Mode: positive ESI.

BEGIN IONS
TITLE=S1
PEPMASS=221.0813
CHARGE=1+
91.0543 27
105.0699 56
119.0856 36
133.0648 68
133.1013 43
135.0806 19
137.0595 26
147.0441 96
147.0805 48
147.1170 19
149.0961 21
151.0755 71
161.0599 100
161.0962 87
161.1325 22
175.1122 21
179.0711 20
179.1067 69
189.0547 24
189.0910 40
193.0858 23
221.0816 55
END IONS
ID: Ion formula C12H13O4+; adduct and structure open. Retention 486 s.
Peaks: 91.0543 = C7H7+; 105.0699 = C8H9+; 119.0856 = C9H11+; 133.0648 = C9H9O+ (C3H4O3 lost); 133.1013 = C10H13+ (C2O4 lost); 135.0806 = C9H11O+ (C3H2O3 lost); 137.0595 = C8H9O2+ (C4H4O2 lost); 147.0441 = C9H7O2+ (C3H6O2 lost); 147.0805 = C10H11O+ (C2H2O3 lost); 149.0961 = C10H13O+ (C2O3 lost); 151.0755 = C9H11O2+ (C3H2O2 lost); 161.0599 = C10H9O2+ (C2H4O2 lost); 179.0711 = C10H11O3+ (C2H2O lost); 189.0547 = C11H9O3+ (CH4O lost); 193.0858 = C11H13O3+ (CO lost); 221.0816 = C12H13O4+ (precursor)

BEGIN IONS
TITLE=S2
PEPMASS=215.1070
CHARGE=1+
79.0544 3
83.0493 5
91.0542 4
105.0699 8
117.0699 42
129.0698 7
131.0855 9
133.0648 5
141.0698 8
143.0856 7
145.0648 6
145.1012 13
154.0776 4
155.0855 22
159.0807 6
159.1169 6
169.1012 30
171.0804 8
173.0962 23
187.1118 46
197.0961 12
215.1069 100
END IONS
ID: Ion formula C14H15O2+; adduct and structure open. Retention 489 s.
Peaks: 79.0544 = C6H7+; 83.0493 = C5H7O+; 91.0542 = C7H7+; 105.0699 = C8H9+; 117.0699 = C9H9+ (C5H6O2 lost); 129.0698 = C10H9+ (C4H6O2 lost); 131.0855 = C10H11+ (C4H4O2 lost); 133.0648 = C9H9O+ (C5H6O lost); 141.0698 = C11H9+ (C3H6O2 lost); 143.0856 = C11H11+ (C3H4O2 lost); 145.0648 = C10H9O+ (C4H6O lost); 145.1012 = C11H13+ (C3H2O2 lost); 155.0855 = C12H11+ (C2H4O2 lost); 159.0807 = C11H11O+ (C3H4O lost); 159.1169 = C12H15+ (C2O2 lost); 169.1012 = C13H13+ (CH2O2 lost); 171.0804 = C12H11O+ (C2H4O lost); 173.0962 = C12H13O+ (C2H2O lost); 187.1118 = C13H15O+ (CO lost); 197.0961 = C14H13O+ (H2O lost); 215.1069 = C14H15O2+ (precursor)

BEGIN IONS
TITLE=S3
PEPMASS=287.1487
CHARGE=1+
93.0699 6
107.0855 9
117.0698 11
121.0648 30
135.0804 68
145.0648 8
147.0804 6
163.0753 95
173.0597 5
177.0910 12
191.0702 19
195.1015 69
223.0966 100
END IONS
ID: Ion C14H23O6+, likely [M+H]+ of C14H22O6; structure open. Retention 491 s.
Peaks: 93.0699 = C7H9+; 107.0855 = C8H11+; 117.0698 = C9H9+; 121.0648 = C8H9O+; 135.0804 = C9H11O+; 145.0648 = C10H9O+; 147.0804 = C10H11O+; 173.0597 = C11H9O2+; 177.0910 = C11H13O2+; 191.0702 = C11H11O3+ (C3H12O3 lost); 195.1015 = C11H15O3+ (C3H8O3 lost); 223.0966 = C12H15O4+ (C2H8O2 lost)

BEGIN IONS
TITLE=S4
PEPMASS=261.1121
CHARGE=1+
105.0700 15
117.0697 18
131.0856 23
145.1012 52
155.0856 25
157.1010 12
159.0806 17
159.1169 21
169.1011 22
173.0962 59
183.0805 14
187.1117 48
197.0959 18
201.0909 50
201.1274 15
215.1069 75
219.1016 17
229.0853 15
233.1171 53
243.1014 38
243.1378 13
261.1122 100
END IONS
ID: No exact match. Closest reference: a known compound, CC(C(=O)O)=C1CCC2(C)CCC(=O)C(C)C2C1=O ([M+H]+ 265.1434), shifted by -4.0313 (-H4). Ion C15H17O4+, neutral C15H16O4. The formula is firmer than the structure. Retention 491 s.
Peaks: 105.0700 = C8H9+; 117.0697 = C9H9+; 131.0856 = C10H11+; 145.1012 = C11H13+; 155.0856 = C12H11+; 159.0806 = C11H11O+; 159.1169 = C12H15+; 169.1011 = C13H13+ (C2H4O4 lost); 173.0962 = C12H13O+ (C3H4O3 lost); 187.1117 = C13H15O+ (C2H2O3 lost); 197.0959 = C14H13O+ (CH2O2 + H2O lost); 201.0909 = C13H13O2+ (C2H4O2 lost); 215.1069 = C14H15O2+ (CH2O2 lost); 233.1171 = C14H17O3+ (CO lost); 243.1014 = C15H15O3+ (H2O lost); 261.1122 = C15H17O4+ (precursor)

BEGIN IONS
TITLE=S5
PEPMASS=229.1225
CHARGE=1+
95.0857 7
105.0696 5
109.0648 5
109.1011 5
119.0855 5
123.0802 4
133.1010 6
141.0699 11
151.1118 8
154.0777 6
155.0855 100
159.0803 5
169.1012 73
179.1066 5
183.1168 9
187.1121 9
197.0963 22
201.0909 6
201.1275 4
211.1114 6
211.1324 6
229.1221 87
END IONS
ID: Ion formula C15H17O2+; adduct and structure open. Retention 491 s.
Peaks: 95.0857 = C7H11+; 105.0696 = C8H9+; 109.0648 = C7H9O+; 109.1011 = C8H13+; 119.0855 = C9H11+; 123.0802 = C8H11O+; 133.1010 = C10H13+ (C5H4O2 lost); 141.0699 = C11H9+ (C4H8O2 lost); 155.0855 = C12H11+ (C3H6O2 lost); 159.0803 = C11H11O+ (C4H6O lost); 169.1012 = C13H13+ (C2H4O2 lost); 179.1066 = C11H15O2+ (C4H2 lost); 183.1168 = C14H15+ (CH2O2 lost); 187.1121 = C13H15O+ (C2H2O lost); 197.0963 = C14H13O+ (CH4O lost); 201.0909 = C13H13O2+ (C2H4 lost); 201.1275 = C14H17O+ (CO lost); 211.1114 = C15H15O+ (H2O lost); 229.1221 = C15H17O2+ (precursor)

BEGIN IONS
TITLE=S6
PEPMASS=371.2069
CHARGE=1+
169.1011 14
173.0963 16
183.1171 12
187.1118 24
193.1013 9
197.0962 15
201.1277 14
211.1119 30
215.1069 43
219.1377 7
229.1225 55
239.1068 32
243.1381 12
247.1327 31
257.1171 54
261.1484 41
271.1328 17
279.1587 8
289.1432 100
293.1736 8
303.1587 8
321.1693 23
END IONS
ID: Ion C19H31O7+, likely [M+H]+ of C19H30O7; structure open. Retention 494 s.
Peaks: 169.1011 = C13H13+; 173.0963 = C12H13O+; 183.1171 = C14H15+; 187.1118 = C13H15O+; 193.1013 = C15H13+; 197.0962 = C14H13O+; 201.1277 = C14H17O+; 219.1377 = C14H19O2+; 239.1068 = C16H15O2+; 243.1381 = C16H19O2+; 257.1171 = C16H17O3+; 261.1484 = C16H21O3+; 271.1328 = C17H19O3+; 279.1587 = C16H23O4+ (C3H8O3 lost); 289.1432 = C17H21O4+ (C2H10O3 lost); 303.1587 = C18H23O4+ (CH8O3 lost); 321.1693 = C18H25O5+ (CH6O2 lost)

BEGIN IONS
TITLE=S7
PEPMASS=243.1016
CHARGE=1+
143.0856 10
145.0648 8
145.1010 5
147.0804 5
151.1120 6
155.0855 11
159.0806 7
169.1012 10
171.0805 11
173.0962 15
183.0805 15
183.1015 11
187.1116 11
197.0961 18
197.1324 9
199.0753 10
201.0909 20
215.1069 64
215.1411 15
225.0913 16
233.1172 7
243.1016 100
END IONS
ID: Ion formula C15H15O3+; adduct and structure open. Retention 500 s.
Peaks: 143.0856 = C11H11+; 145.0648 = C10H9O+ (C5H6O2 lost); 145.1010 = C11H13+ (C4H2O3 lost); 147.0804 = C10H11O+ (C5H4O2 lost); 155.0855 = C12H11+ (C3H4O3 lost); 159.0806 = C11H11O+ (C4H4O2 lost); 169.1012 = C13H13+ (C2H2O3 lost); 171.0805 = C12H11O+ (C3H4O2 lost); 173.0962 = C12H13O+ (C3H2O2 lost); 183.0805 = C13H11O+ (C2H4O2 lost); 187.1116 = C13H15O+ (C2O2 lost); 197.0961 = C14H13O+ (CH2O2 lost); 199.0753 = C13H11O2+ (C2H4O lost); 201.0909 = C13H13O2+ (C2H2O lost); 215.1069 = C14H15O2+ (CO lost); 225.0913 = C15H13O2+ (H2O lost); 243.1016 = C15H15O3+ (precursor)

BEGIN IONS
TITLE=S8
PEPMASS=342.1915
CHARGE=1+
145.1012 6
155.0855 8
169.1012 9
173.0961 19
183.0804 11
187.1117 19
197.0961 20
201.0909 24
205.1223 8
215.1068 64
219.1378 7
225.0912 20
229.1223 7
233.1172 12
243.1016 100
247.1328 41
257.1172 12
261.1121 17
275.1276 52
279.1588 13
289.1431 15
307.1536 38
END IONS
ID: Ion C17H28NO6+, likely [M+NH4]+ of C17H24O6; structure open. Retention 501 s.
Peaks: 145.1012 = C11H13+; 155.0855 = C12H11+; 169.1012 = C13H13+; 173.0961 = C12H13O+; 183.0804 = C13H11O+; 187.1117 = C13H15O+; 197.0961 = C14H13O+; 205.1223 = C13H17O2+; 215.1068 = C14H15O2+; 219.1378 = C14H19O2+; 225.0912 = C15H13O2+; 229.1223 = C15H17O2+; 233.1172 = C14H17O3+; 243.1016 = C15H15O3+ (C2H13NO3 lost); 247.1328 = C15H19O3+ (C2H9NO3 lost); 257.1172 = C16H17O3+ (CH11NO3 lost); 261.1121 = C15H17O4+ (C2H11NO2 lost); 275.1276 = C16H19O4+ (CH9NO2 lost); 279.1588 = C16H23O4+ (CH5NO2 lost); 289.1431 = C17H21O4+ (2 H2O + NH3 lost); 307.1536 = C17H23O5+ (H2O + NH3 lost)

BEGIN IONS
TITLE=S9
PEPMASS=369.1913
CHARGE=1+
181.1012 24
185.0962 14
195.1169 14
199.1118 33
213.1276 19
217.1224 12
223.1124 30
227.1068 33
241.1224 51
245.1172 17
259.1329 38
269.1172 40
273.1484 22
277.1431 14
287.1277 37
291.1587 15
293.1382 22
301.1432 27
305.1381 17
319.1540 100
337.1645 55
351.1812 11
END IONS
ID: Ion formula C19H29O7+; adduct and structure open. Retention 503 s.
Peaks: 181.1012 = C14H13+; 185.0962 = C13H13O+; 195.1169 = C15H15+; 199.1118 = C14H15O+; 217.1224 = C14H17O2+; 223.1124 = C16H15O+; 241.1224 = C16H17O2+; 259.1329 = C16H19O3+; 269.1172 = C17H17O3+; 273.1484 = C17H21O3+ (C2H8O4 lost); 277.1431 = C16H21O4+ (C3H8O3 lost); 287.1277 = C17H19O4+ (C2H10O3 lost); 291.1587 = C17H23O4+ (C2H6O3 lost); 293.1382 = C16H21O5+ (C3H8O2 lost); 301.1432 = C18H21O4+ (CH8O3 lost); 305.1381 = C17H21O5+ (C2H8O2 lost); 319.1540 = C18H23O5+ (CH6O2 lost); 337.1645 = C18H25O6+ (CH4O lost); 351.1812 = C19H27O6+ (H2O lost)

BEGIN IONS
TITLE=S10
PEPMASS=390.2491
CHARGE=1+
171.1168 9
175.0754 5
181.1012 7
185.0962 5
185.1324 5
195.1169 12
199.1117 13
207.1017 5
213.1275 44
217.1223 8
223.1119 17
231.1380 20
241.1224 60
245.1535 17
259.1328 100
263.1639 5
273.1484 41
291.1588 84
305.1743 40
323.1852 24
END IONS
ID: Ion C19H36NO7+, likely [M+NH4]+ of C19H32O7; structure open. Retention 503 s.
Peaks: 171.1168 = C13H15+; 175.0754 = C11H11O2+; 181.1012 = C14H13+; 185.0962 = C13H13O+; 185.1324 = C14H17+; 195.1169 = C15H15+; 199.1117 = C14H15O+; 207.1017 = C12H15O3+; 213.1275 = C15H17O+; 245.1535 = C16H21O2+; 259.1328 = C16H19O3+; 263.1639 = C16H23O3+; 273.1484 = C17H21O3+; 291.1588 = C17H23O4+ (C2H13NO3 lost); 305.1743 = C18H25O4+ (CH11NO3 lost); 323.1852 = C18H27O5+ (CH9NO2 lost)

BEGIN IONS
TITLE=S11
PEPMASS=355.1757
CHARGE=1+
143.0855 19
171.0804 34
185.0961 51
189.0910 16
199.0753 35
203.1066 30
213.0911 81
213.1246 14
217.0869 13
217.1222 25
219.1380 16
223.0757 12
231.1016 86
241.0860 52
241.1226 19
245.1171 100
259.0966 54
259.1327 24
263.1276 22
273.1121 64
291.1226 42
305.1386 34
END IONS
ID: Ion C18H27O7+, likely [M+H]+ of C18H26O7; structure open. Retention 503 s.
Peaks: 143.0855 = C11H11+; 171.0804 = C12H11O+; 185.0961 = C13H13O+; 189.0910 = C12H13O2+; 203.1066 = C13H15O2+; 217.1222 = C14H17O2+; 219.1380 = C14H19O2+; 223.0757 = C15H11O2+; 241.0860 = C15H13O3+; 241.1226 = C16H17O2+; 245.1171 = C15H17O3+; 259.0966 = C15H15O4+ (C3H12O3 lost); 259.1327 = C16H19O3+ (C2H8O4 lost); 263.1276 = C15H19O4+ (C3H8O3 lost); 273.1121 = C16H17O4+ (C2H10O3 lost); 291.1226 = C16H19O5+ (C2H8O2 lost); 305.1386 = C17H21O5+ (CH6O2 lost)

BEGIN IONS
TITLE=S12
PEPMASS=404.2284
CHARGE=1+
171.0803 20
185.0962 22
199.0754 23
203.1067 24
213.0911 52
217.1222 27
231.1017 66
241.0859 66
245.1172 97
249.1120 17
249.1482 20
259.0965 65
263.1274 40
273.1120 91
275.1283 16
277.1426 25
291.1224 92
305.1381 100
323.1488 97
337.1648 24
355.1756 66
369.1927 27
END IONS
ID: Ion C19H34NO8+, likely [M+NH4]+ of C19H30O8; structure open. Retention 505 s.
Peaks: 171.0803 = C12H11O+; 185.0962 = C13H13O+; 199.0754 = C13H11O2+; 203.1067 = C13H15O2+; 213.0911 = C14H13O2+; 217.1222 = C14H17O2+; 273.1120 = C16H17O4+; 275.1283 = C16H19O4+; 277.1426 = C16H21O4+; 291.1224 = C16H19O5+; 305.1381 = C17H21O5+ (C2H13NO3 lost); 323.1488 = C17H23O6+ (C2H11NO2 lost); 337.1648 = C18H25O6+ (CH9NO2 lost); 355.1756 = C18H27O7+ (CH7NO lost)

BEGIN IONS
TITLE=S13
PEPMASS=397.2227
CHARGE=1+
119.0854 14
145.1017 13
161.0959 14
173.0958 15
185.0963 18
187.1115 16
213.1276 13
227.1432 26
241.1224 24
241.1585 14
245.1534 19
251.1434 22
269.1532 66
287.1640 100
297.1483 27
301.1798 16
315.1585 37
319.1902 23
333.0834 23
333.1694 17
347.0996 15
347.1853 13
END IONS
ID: Ion C21H33O7+, likely [M+H]+ of C21H32O7; structure open. Retention 506 s.
Peaks: 119.0854 = C9H11+; 145.1017 = C11H13+; 161.0959 = C11H13O+; 173.0958 = C12H13O+; 185.0963 = C13H13O+; 187.1115 = C13H15O+; 213.1276 = C15H17O+; 245.1534 = C16H21O2+; 251.1434 = C18H19O+; 269.1532 = C18H21O2+; 287.1640 = C18H23O3+; 297.1483 = C19H21O3+; 301.1798 = C19H25O3+ (C2H8O4 lost); 315.1585 = C19H23O4+ (C2H10O3 lost); 319.1902 = C19H27O4+ (C2H6O3 lost); 333.1694 = C19H25O5+ (C2H8O2 lost); 347.1853 = C20H27O5+ (CH6O2 lost)

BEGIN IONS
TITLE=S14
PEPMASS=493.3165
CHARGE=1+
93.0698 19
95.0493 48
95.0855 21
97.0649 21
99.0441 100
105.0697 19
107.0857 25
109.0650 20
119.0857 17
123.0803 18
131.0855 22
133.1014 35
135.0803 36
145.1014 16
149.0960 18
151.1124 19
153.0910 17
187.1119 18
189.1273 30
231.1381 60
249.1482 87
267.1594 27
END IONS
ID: Ion formula probably C28H45O7+. Retention 510 s.
Peaks: 93.0698 = C7H9+; 95.0493 = C6H7O+; 95.0855 = C7H11+; 97.0649 = C6H9O+; 99.0441 = C5H7O2+; 105.0697 = C8H9+; 107.0857 = C8H11+; 109.0650 = C7H9O+; 119.0857 = C9H11+; 123.0803 = C8H11O+; 131.0855 = C10H11+; 133.1014 = C10H13+; 135.0803 = C9H11O+; 145.1014 = C11H13+; 149.0960 = C10H13O+; 151.1124 = C10H15O+; 153.0910 = C9H13O2+; 187.1119 = C13H15O+; 189.1273 = C13H17O+; 231.1381 = C15H19O2+; 249.1482 = C15H21O3+; 267.1594 = C15H23O4+

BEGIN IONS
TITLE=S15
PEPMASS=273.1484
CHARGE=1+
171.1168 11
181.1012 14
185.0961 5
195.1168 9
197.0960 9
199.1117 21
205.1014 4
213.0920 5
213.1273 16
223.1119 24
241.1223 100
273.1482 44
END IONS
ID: Ion formula C17H21O3+; adduct and structure open. Retention 514 s.
Peaks: 171.1168 = C13H15+; 181.1012 = C14H13+ (C3H8O3 lost); 185.0961 = C13H13O+ (C4H8O2 lost); 195.1168 = C15H15+ (C2H6O3 lost); 197.0960 = C14H13O+ (C3H8O2 lost); 199.1117 = C14H15O+ (C3H6O2 lost); 205.1014 = C16H13+ (CH8O3 lost); 213.0920 = C14H13O2+ (C3H8O lost); 213.1273 = C15H17O+ (C2H4O2 lost); 223.1119 = C16H15O+ (CH6O2 lost); 241.1223 = C16H17O2+ (CH4O lost); 273.1482 = C17H21O3+ (precursor)

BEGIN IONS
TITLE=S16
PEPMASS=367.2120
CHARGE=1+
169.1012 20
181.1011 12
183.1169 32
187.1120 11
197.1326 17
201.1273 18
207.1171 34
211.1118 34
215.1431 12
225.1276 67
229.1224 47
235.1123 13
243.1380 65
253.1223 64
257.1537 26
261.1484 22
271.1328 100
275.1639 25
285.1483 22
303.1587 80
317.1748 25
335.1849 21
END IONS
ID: Ion C20H31O6+, likely [M+H]+ of C20H30O6; structure open. Retention 527 s.
Peaks: 169.1012 = C13H13+; 181.1011 = C14H13+; 183.1169 = C14H15+; 187.1120 = C13H15O+; 197.1326 = C15H17+; 201.1273 = C14H17O+; 215.1431 = C15H19O+; 235.1123 = C17H15O+; 253.1223 = C17H17O2+; 257.1537 = C17H21O2+; 261.1484 = C16H21O3+; 271.1328 = C17H19O3+ (C3H12O3 lost); 275.1639 = C17H23O3+ (C3H8O3 lost); 285.1483 = C18H21O3+ (C2H10O3 lost); 303.1587 = C18H23O4+ (C2H8O2 lost); 317.1748 = C19H25O4+ (CH6O2 lost); 335.1849 = C19H27O5+ (CH4O lost)

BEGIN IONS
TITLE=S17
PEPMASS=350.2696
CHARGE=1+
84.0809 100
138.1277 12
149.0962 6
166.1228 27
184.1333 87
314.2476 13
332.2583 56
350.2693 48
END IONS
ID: Ion formula C21H36NO3+; adduct and structure open. Retention 536 s.
Peaks: 84.0809 = C5H10N+; 138.1277 = C9H16N+; 149.0962 = C10H13O+; 166.1228 = C10H16NO+; 184.1333 = C10H18NO2+; 314.2476 = C21H32NO+ (2 H2O lost); 332.2583 = C21H34NO2+ (H2O lost); 350.2693 = C21H36NO3+ (precursor)

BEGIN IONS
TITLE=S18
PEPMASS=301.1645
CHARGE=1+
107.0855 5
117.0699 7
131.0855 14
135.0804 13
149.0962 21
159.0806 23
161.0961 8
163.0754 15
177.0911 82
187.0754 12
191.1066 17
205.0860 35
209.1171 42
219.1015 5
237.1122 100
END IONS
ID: Ion C15H25O6+, likely [M+H]+ of C15H24O6; structure open. Retention 538 s.
Peaks: 107.0855 = C8H11+; 117.0699 = C9H9+; 131.0855 = C10H11+; 135.0804 = C9H11O+; 149.0962 = C10H13O+; 159.0806 = C11H11O+; 161.0961 = C11H13O+; 163.0754 = C10H11O2+; 187.0754 = C12H11O2+; 191.1066 = C12H15O2+; 205.0860 = C12H13O3+ (C3H12O3 lost); 209.1171 = C12H17O3+ (C3H8O3 lost); 219.1015 = C13H15O3+ (C2H10O3 lost); 237.1122 = C13H17O4+ (C2H8O2 lost)

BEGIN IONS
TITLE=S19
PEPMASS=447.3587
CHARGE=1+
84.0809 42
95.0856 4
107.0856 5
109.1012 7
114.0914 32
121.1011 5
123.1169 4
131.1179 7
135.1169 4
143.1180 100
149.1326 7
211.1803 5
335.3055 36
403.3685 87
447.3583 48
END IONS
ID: Ion C27H47N2O3+, likely [M+H]+ of C27H46N2O3; structure open. Retention 539 s.
Peaks: 84.0809 = C5H10N+; 95.0856 = C7H11+; 107.0856 = C8H11+; 109.1012 = C8H13+; 114.0914 = C6H12NO+; 121.1011 = C9H13+; 123.1169 = C9H15+; 131.1179 = C6H15N2O+; 135.1169 = C10H15+; 143.1180 = C7H15N2O+; 149.1326 = C11H17+; 211.1803 = C12H23N2O+; 335.3055 = C21H39N2O+; 403.3685 = C26H47N2O+ (CO2 lost); 447.3583 = C27H47N2O3+ (precursor)

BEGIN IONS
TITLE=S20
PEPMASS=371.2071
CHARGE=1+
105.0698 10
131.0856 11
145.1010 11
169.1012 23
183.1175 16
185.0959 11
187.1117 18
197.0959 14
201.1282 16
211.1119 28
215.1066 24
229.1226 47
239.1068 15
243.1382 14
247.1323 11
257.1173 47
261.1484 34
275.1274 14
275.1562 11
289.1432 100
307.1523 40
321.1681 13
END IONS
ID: Ion C19H31O7+, likely [M+H]+ of C19H30O7; structure open. Retention 540 s.
Peaks: 105.0698 = C8H9+; 131.0856 = C10H11+; 145.1010 = C11H13+; 169.1012 = C13H13+; 183.1175 = C14H15+; 185.0959 = C13H13O+; 187.1117 = C13H15O+; 197.0959 = C14H13O+; 201.1282 = C14H17O+; 239.1068 = C16H15O2+; 243.1382 = C16H19O2+; 257.1173 = C16H17O3+; 261.1484 = C16H21O3+; 275.1274 = C16H19O4+ (C3H12O3 lost); 289.1432 = C17H21O4+ (C2H10O3 lost)

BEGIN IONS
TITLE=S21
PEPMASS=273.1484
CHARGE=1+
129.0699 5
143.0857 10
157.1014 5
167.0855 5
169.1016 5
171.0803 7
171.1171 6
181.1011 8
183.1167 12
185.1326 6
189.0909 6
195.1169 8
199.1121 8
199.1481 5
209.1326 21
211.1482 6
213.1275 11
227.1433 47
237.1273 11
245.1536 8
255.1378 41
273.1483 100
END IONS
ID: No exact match. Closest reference: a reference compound, C=C1C(=O)OC2C1CCC(C)C(CCC(=O)O)C2(C)O ([M+H-2H2O]+ 247.1329), shifted by +26.0157 (+C2H2). Ion formula C17H21O3+. Most simply C2H2 more (two carbons and a double bond), position undetermined. The formula is firmer than the structure. Retention 550 s.
Peaks: 129.0699 = C10H9+; 143.0857 = C11H11+; 157.1014 = C12H13+; 167.0855 = C13H11+; 169.1016 = C13H13+; 171.0803 = C12H11O+; 171.1171 = C13H15+; 181.1011 = C14H13+ (C3H8O3 lost); 183.1167 = C14H15+ (C3H6O3 lost); 185.1326 = C14H17+ (C3H4O3 lost); 189.0909 = C12H13O2+ (C5H8O lost); 195.1169 = C15H15+ (C2H6O3 lost); 199.1121 = C14H15O+ (C3H6O2 lost); 199.1481 = C15H19+ (C2H2O3 lost); 209.1326 = C16H17+ (CH2O2 + H2O lost); 213.1275 = C15H17O+ (C2H4O2 lost); 227.1433 = C16H19O+ (CH2O2 lost); 237.1273 = C17H17O+ (2 H2O lost); 245.1536 = C16H21O2+ (CO lost); 255.1378 = C17H19O2+ (H2O lost); 273.1483 = C17H21O3+ (precursor)

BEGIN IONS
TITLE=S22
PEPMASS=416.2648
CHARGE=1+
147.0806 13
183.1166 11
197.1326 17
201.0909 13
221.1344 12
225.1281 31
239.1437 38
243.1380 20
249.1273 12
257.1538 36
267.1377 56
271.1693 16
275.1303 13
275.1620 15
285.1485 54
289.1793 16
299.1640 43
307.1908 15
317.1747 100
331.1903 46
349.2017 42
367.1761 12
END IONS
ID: Ion C21H38NO7+, likely [M+NH4]+ of C21H34O7; structure open. Retention 560 s.
Peaks: 147.0806 = C10H11O+; 183.1166 = C14H15+; 197.1326 = C15H17+; 201.0909 = C13H13O2+; 225.1281 = C16H17O+; 271.1693 = C18H23O2+; 285.1485 = C18H21O3+; 289.1793 = C18H25O3+; 299.1640 = C19H23O3+; 307.1908 = C18H27O4+; 317.1747 = C19H25O4+ (C2H13NO3 lost); 331.1903 = C20H27O4+ (CH11NO3 lost); 349.2017 = C20H29O5+ (CH9NO2 lost)

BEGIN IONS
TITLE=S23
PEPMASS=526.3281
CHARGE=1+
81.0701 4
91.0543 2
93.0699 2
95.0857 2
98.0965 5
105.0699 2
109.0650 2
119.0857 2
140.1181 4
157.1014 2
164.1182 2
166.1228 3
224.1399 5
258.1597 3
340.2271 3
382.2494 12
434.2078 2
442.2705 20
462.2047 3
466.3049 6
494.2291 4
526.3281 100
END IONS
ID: Ion formula C30H44N3O5+; adduct and structure open. Retention 566 s.
Peaks: 81.0701 = C6H9+; 91.0543 = C7H7+; 93.0699 = C7H9+; 95.0857 = C7H11+; 98.0965 = C6H12N+; 105.0699 = C8H9+; 109.0650 = C7H9O+; 119.0857 = C9H11+; 140.1181 = C7H14N3+; 157.1014 = C12H13+; 164.1182 = C9H14N3+; 166.1228 = C10H16NO+; 224.1399 = C11H18N3O2+; 258.1597 = C15H20N3O+; 340.2271 = C22H30NO2+; 382.2494 = C23H32N3O2+; 442.2705 = C25H36N3O4+ (C5H8O lost); 466.3049 = C28H40N3O3+ (C2H4O2 lost); 526.3281 = C30H44N3O5+ (precursor)

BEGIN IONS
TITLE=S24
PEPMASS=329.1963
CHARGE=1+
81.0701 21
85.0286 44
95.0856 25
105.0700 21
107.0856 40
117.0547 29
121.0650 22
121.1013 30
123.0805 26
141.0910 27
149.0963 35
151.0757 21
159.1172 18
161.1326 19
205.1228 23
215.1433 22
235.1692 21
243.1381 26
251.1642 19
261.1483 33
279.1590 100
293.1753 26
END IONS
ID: Ion formula C17H29O6+; adduct and structure open. Retention 571 s.
Peaks: 81.0701 = C6H9+; 85.0286 = C4H5O2+; 95.0856 = C7H11+; 105.0700 = C8H9+; 107.0856 = C8H11+; 117.0547 = C5H9O3+; 121.0650 = C8H9O+; 121.1013 = C9H13+; 123.0805 = C8H11O+; 141.0910 = C8H13O2+; 149.0963 = C10H13O+; 151.0757 = C9H11O2+; 159.1172 = C12H15+; 161.1326 = C12H17+; 215.1433 = C15H19O+; 235.1692 = C15H23O2+ (C2H6O4 lost); 243.1381 = C16H19O2+ (CH10O4 lost); 251.1642 = C15H23O3+ (C2H6O3 lost); 261.1483 = C16H21O3+ (CH8O3 lost); 279.1590 = C16H23O4+ (CH6O2 lost); 293.1753 = C17H25O4+ (2 H2O lost)

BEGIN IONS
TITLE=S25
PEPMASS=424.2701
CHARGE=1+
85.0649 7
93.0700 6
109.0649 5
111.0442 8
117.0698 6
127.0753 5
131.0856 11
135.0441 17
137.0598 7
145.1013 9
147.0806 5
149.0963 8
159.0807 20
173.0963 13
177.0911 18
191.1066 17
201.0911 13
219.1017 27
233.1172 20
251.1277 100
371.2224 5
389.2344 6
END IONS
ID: Ion C23H38NO6+, likely [M+NH4]+ of C23H34O6; structure open. Retention 572 s.
Peaks: 85.0649 = C5H9O+; 93.0700 = C7H9+; 109.0649 = C7H9O+; 111.0442 = C6H7O2+; 117.0698 = C9H9+; 127.0753 = C7H11O2+; 131.0856 = C10H11+; 135.0441 = C8H7O2+; 137.0598 = C8H9O2+; 145.1013 = C11H13+; 147.0806 = C10H11O+; 149.0963 = C10H13O+; 159.0807 = C11H11O+; 173.0963 = C12H13O+; 177.0911 = C11H13O2+; 191.1066 = C12H15O2+; 201.0911 = C13H13O2+; 219.1017 = C13H15O3+; 233.1172 = C14H17O3+; 251.1277 = C14H19O4+; 371.2224 = C23H31O4+ (2 H2O + NH3 lost)

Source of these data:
Source given for the study: environmental samples
MS platform: Q Exactive
Sample: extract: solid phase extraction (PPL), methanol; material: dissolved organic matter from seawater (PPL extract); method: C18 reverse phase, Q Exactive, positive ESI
Study: Lab ETNP 2017 and 2018
Accession: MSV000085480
